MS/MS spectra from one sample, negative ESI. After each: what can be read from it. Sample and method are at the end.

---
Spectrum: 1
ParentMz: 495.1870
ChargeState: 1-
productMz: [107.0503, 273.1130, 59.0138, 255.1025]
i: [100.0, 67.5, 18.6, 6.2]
The ion is C24H31O11-. Collision energy 27.5.
Peaks:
  273.1130 C16H17O4-
  255.1025 C16H15O3-
  107.0503 C7H7O-
  59.0138 C2H3O2-

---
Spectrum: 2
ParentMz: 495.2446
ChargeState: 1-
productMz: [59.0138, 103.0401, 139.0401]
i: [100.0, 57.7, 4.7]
The ion is C22H39O12-. Collision energy 27.5.
Peaks:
  139.0401 C7H7O3-
  103.0401 C4H7O3-
  59.0138 C2H3O2-

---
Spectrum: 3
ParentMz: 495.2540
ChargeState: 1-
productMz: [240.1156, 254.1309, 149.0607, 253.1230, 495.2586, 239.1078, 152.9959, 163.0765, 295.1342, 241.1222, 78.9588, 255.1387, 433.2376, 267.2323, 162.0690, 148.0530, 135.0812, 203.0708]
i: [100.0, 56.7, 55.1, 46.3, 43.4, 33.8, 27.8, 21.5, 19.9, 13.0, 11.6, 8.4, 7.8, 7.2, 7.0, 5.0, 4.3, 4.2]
The ion is C33H35O4-. Collision energy 27.5.
Peaks:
  495.2586 precursor
  295.1342 C19H19O3-
  255.1387 C17H19O2-
  254.1309 C17H18O2-•
  253.1230 C17H17O2-
  240.1156 C16H16O2-•
  239.1078 C16H15O2-
  203.0708 C12H11O3-
  163.0765 C10H11O2-
  149.0607 C9H9O2-
  135.0812 C9H11O-

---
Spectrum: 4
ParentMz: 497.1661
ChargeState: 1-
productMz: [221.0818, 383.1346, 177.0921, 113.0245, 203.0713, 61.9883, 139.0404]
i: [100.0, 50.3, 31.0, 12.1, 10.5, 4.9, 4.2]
Ion C23H29O12-, likely [M-H]- of C23H30O12; structure open. Collision energy 27.5.
Peaks:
  383.1346 C18H23O9-
  221.0818 C12H13O4-
  203.0713 C12H11O3-
  177.0921 C11H13O2-
  139.0404 C7H7O3-
  113.0245 C5H5O3-

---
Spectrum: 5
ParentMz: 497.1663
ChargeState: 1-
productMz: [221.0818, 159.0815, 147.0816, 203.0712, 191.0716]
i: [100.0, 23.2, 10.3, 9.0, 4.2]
Ion C23H29O12-, likely [M-H]- of C23H30O12; structure open. Collision energy 27.5.
Peaks:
  221.0818 C12H13O4-
  203.0712 C12H11O3-
  191.0716 C11H11O3-
  159.0815 C11H11O-
  147.0816 C10H11O-

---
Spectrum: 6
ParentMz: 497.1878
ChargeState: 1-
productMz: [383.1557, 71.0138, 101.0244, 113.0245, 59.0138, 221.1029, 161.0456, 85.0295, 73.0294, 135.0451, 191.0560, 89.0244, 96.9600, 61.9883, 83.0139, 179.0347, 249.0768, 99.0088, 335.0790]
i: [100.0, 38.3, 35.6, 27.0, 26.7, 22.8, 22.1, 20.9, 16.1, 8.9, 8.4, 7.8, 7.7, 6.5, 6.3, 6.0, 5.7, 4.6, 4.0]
Tentative composition C20H33O14-. Collision energy 27.5.
Peaks:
  383.1557 C15H27O11-
  249.0768 C13H13O5-
  221.1029 C9H17O6-
  191.0560 C7H11O6-
  179.0347 C9H7O4-
  161.0456 C6H9O5-
  135.0451 C8H7O2-
  113.0245 C5H5O3-
  101.0244 C4H5O3-
  99.0088 C4H3O3-
  89.0244 C3H5O3-
  85.0295 C4H5O2-
  83.0139 C4H3O2-
  73.0294 C3H5O2-
  71.0138 C3H3O2-
  59.0138 C2H3O2-

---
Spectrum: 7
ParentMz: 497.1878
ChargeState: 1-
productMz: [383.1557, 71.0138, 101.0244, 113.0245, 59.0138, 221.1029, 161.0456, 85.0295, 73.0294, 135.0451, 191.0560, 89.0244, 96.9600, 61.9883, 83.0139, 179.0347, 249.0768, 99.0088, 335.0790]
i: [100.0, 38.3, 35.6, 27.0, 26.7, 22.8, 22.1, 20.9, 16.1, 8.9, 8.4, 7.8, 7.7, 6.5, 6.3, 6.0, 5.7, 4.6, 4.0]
Tentative composition C20H33O14-. Collision energy 27.5.
Peaks:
  383.1557 C15H27O11-
  249.0768 C13H13O5-
  221.1029 C9H17O6-
  191.0560 C7H11O6-
  179.0347 C9H7O4-
  161.0456 C6H9O5-
  135.0451 C8H7O2-
  113.0245 C5H5O3-
  101.0244 C4H5O3-
  99.0088 C4H3O3-
  89.0244 C3H5O3-
  85.0295 C4H5O2-
  83.0139 C4H3O2-
  73.0294 C3H5O2-
  71.0138 C3H3O2-
  59.0138 C2H3O2-

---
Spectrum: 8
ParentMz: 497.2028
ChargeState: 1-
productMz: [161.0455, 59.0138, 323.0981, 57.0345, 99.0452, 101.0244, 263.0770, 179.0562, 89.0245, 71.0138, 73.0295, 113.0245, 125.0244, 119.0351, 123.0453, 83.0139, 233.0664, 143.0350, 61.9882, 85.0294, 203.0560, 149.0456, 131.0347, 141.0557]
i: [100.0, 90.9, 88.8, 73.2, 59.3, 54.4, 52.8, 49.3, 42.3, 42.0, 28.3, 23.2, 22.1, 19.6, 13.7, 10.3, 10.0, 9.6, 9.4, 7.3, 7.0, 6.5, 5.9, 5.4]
Ion C24H33O11-, likely [M-H]- of C24H34O11; structure open. Collision energy 27.5.
Peaks:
  323.0981 C12H19O10-
  263.0770 C10H15O8-
  233.0664 C9H13O7-
  203.0560 C8H11O6-
  179.0562 C6H11O6-
  161.0455 C6H9O5-
  149.0456 C5H9O5-
  143.0350 C6H7O4-
  141.0557 C7H9O3-
  131.0347 C5H7O4-
  125.0244 C6H5O3-
  123.0453 C7H7O2-
  119.0351 C4H7O4-
  113.0245 C5H5O3-
  101.0244 C4H5O3-
  99.0452 C5H7O2-
  89.0245 C3H5O3-
  85.0294 C4H5O2-
  83.0139 C4H3O2-
  73.0295 C3H5O2-
  71.0138 C3H3O2-
  59.0138 C2H3O2-
  57.0345 C3H5O-

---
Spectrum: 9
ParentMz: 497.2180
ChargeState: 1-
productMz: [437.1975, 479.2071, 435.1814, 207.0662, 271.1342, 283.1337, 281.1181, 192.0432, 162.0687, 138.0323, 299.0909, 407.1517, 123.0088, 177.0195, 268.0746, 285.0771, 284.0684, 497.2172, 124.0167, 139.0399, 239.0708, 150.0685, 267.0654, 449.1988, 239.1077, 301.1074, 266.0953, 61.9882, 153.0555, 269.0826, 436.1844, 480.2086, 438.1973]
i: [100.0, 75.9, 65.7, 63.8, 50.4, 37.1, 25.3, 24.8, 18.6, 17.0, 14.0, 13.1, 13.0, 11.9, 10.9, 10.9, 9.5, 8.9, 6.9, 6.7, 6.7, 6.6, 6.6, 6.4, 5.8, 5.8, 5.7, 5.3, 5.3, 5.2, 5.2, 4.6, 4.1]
The ion is C28H33O8-. Collision energy 27.5.
Peaks:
  497.2172 precursor
  479.2071 C28H31O7-
  449.1988 C27H29O6-
  437.1975 C26H29O6-
  435.1814 C26H27O6-
  407.1517 C24H23O6-
  301.1074 C17H17O5-
  285.0771 C16H13O5-
  283.1337 C18H19O3-
  281.1181 C18H17O3-
  271.1342 C17H19O3-
  269.0826 C16H13O4-
  268.0746 C16H12O4-•
  239.1077 C16H15O2-
  239.0708 C15H11O3-
  207.0662 C11H11O4-
  192.0432 C10H8O4-•
  177.0195 C9H5O4-
  162.0687 C10H10O2-•
  153.0555 C8H9O3-
  139.0399 C7H7O3-
  138.0323 C7H6O3-•

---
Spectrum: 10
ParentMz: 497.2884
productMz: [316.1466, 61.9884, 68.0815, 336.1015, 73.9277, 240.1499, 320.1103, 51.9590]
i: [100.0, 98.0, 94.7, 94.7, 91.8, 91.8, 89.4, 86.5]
Unassigned. Collision energy 27.5.

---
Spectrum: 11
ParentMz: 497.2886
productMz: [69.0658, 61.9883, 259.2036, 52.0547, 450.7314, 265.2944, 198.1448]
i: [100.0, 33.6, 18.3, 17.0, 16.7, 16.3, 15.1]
No confident match or formula. Collision energy 27.5.

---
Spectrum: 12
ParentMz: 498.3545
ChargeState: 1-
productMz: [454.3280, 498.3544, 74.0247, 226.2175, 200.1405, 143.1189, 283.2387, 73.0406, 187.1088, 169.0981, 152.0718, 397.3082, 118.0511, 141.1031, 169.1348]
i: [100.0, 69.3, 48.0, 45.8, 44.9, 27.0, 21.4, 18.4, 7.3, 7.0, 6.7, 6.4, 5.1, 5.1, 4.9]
Ion C26H48N3O6-, likely [M-H]- of C26H49N3O6; structure open. Collision energy 27.5.
Peaks:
  498.3544 precursor
  454.3280 C24H44N3O5-
  397.3082 C22H41N2O4-
  283.2387 C16H31N2O2-
  226.2175 C14H28NO-
  200.1405 C9H18N3O2-
  187.1088 C8H15N2O3-
  169.1348 C9H17N2O-
  169.0981 C8H13N2O2-
  152.0718 C8H10NO2-
  143.1189 C7H15N2O-
  141.1031 C7H13N2O-
  118.0511 C4H8NO3-
  74.0247 C2H4NO2-
  73.0406 C2H5N2O-

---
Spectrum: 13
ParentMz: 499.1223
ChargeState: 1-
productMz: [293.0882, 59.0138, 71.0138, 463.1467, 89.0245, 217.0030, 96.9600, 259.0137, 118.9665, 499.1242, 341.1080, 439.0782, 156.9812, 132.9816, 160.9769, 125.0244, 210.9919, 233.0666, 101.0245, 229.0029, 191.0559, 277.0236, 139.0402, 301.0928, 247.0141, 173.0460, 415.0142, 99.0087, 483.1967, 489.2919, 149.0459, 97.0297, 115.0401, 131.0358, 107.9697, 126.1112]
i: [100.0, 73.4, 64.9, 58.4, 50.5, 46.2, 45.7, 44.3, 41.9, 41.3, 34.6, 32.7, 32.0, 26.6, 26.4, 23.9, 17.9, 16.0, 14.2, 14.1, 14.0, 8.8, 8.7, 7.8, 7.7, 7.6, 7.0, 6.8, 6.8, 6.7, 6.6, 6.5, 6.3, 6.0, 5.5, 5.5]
The ion is C19H28ClO13-. Collision energy 27.5.
Peaks:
  499.1242 precursor
  463.1467 C19H27O13-
  341.1080 C12H21O11-
  301.0928 C13H17O8-
  293.0882 C11H17O9-
  233.0666 C9H13O7-
  191.0559 C7H11O6-
  173.0460 C7H9O5-
  149.0459 C5H9O5-
  139.0402 C7H7O3-
  131.0358 C5H7O4-
  125.0244 C6H5O3-
  115.0401 C5H7O3-
  101.0245 C4H5O3-
  99.0087 C4H3O3-
  97.0297 C5H5O2-
  89.0245 C3H5O3-
  71.0138 C3H3O2-
  59.0138 C2H3O2-

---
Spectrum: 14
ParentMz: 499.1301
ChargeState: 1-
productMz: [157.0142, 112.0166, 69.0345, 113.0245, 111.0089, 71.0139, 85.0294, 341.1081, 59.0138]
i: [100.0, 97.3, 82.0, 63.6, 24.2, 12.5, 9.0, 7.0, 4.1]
Tentative composition C18H27O16-. Collision energy 27.5.
Peaks:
  341.1081 C12H21O11-
  157.0142 C6H5O5-
  113.0245 C5H5O3-
  112.0166 C5H4O3-•
  111.0089 C5H3O3-
  85.0294 C4H5O2-
  71.0139 C3H3O2-
  69.0345 C4H5O-
  59.0138 C2H3O2-

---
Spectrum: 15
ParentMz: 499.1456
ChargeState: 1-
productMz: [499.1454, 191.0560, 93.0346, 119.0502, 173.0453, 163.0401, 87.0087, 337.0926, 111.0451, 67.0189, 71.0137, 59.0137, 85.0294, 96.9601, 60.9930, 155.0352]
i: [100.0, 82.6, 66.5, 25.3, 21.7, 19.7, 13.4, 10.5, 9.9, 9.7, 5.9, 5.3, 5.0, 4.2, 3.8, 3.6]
Ion C22H27O13-, likely [M-H]- of C22H28O13; structure open. Collision energy 27.5.
Peaks:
  499.1454 precursor
  337.0926 C16H17O8-
  191.0560 C7H11O6-
  173.0453 C7H9O5-
  163.0401 C9H7O3-
  155.0352 C7H7O4-
  119.0502 C8H7O-
  111.0451 C6H7O2-
  93.0346 C6H5O-
  87.0087 C3H3O3-
  85.0294 C4H5O2-
  71.0137 C3H3O2-
  67.0189 C4H3O-
  60.9930 CHO3-
  59.0137 C2H3O2-

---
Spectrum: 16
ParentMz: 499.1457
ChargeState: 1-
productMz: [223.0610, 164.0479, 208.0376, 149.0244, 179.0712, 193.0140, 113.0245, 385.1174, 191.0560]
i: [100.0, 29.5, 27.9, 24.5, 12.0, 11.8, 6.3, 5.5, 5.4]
Ion C22H27O13-, likely [M-H]- of C22H28O13; structure open. Collision energy 27.5.
Peaks:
  223.0610 C11H11O5-
  208.0376 C10H8O5-•
  193.0140 C9H5O5-
  191.0560 C7H11O6-
  179.0712 C10H11O3-
  164.0479 C9H8O3-•
  149.0244 C8H5O3-
  113.0245 C5H5O3-

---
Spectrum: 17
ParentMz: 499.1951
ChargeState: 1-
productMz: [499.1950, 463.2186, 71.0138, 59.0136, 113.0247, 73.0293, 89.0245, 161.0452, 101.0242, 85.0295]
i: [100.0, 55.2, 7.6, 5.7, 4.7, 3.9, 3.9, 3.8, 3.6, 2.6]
Ion C21H36ClO11-, likely [M+Cl]- of C21H36O11; structure open. Collision energy 27.5.
Possible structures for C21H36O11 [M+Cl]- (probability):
  CC12CCC(C(OC3OC(COC4OCC(O)(CO)C4O)C(O)C(O)C3O)C1)C(C)(C)O2, p=8%
  CC1(C)C2CC(OC3OC(COC4OCC(O)(CO)C4O)C(O)C(O)C3O)C1(C)CC2O, p=7%
  something else, p=85%
Peaks:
  499.1950 precursor
  463.2186 C21H35O11-
  161.0452 C6H9O5-
  113.0247 C5H5O3-
  101.0242 C4H5O3-
  89.0245 C3H5O3-
  85.0295 C4H5O2-
  73.0293 C3H5O2-
  71.0138 C3H3O2-
  59.0136 C2H3O2-

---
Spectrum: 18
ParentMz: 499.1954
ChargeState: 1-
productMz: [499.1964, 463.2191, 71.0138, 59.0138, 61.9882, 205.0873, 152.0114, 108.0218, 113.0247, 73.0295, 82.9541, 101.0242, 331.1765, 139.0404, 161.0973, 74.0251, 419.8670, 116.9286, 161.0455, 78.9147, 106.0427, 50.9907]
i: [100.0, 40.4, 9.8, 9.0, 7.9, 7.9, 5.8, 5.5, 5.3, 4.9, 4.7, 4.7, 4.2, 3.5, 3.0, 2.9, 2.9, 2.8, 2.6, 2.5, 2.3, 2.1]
The ion is C21H36ClO11-. Collision energy 27.5.
Peaks:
  499.1964 precursor
  463.2191 C21H35O11-
  331.1765 C16H27O7-
  205.0873 C12H13O3-
  161.0973 C11H13O-
  161.0455 C6H9O5-
  152.0114 C7H4O4-•
  139.0404 C7H7O3-
  113.0247 C5H5O3-
  108.0218 C6H4O2-•
  101.0242 C4H5O3-
  82.9541 ClO3-
  73.0295 C3H5O2-
  71.0138 C3H3O2-
  59.0138 C2H3O2-

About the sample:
Source given for the study: Stemona japonica
Mass spectrometer: Q Exactive
Dataset: Reference metabolome of Stemona japonica, several tissues, redundant spectra removed
